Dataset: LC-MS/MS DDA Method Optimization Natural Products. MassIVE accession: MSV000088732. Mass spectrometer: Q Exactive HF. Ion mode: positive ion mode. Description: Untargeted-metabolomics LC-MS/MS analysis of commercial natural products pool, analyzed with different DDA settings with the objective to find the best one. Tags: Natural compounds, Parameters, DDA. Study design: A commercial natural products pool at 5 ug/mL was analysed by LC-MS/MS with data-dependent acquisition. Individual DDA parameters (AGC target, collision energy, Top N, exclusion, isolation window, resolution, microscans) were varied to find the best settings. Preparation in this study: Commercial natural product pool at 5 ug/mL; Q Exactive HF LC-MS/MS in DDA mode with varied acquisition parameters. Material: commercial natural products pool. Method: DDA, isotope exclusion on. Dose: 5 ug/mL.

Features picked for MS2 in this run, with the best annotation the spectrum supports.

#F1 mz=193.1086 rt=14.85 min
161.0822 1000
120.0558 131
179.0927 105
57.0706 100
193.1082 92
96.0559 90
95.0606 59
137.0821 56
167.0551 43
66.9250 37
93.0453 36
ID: Best ion formula, uncertain: C9H13N4O+. (p = 0.73).
Annotated peaks: 193.1082 precursor | 179.0927 C8H11N4O+ (loss of CH2) | 161.0822 C8H9N4+ (loss of CH4O) | 137.0821 C6H9N4+ (loss of C3H4O) | 120.0558 C6H6N3+ (loss of C3H7NO) | 96.0559 C4H6N3+ (loss of C5H7NO) | 95.0606 C5H7N2+ (loss of C4H6N2O) | 57.0706 C4H9+

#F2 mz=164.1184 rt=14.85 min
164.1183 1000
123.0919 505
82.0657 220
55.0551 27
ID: Composition C9H14N3+; not identified further. (p = 1.00).
Annotated peaks: 164.1183 precursor | 123.0919 C7H11N2+ (loss of C2H3N) | 82.0657 C5H8N+ (loss of C4H6N2) | 55.0551 C4H7+

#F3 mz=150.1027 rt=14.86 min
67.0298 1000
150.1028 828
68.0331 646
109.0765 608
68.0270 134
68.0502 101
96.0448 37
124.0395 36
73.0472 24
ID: Composition C8H12N3+; not identified further. (p = 0.97).
Annotated peaks: 150.1028 precursor | 109.0765 C6H9N2+ (loss of C2H3N) | 68.0502 C4H6N+ (loss of C4H6N2) | 67.0298 C3H3N2+ (loss of C5H9N)
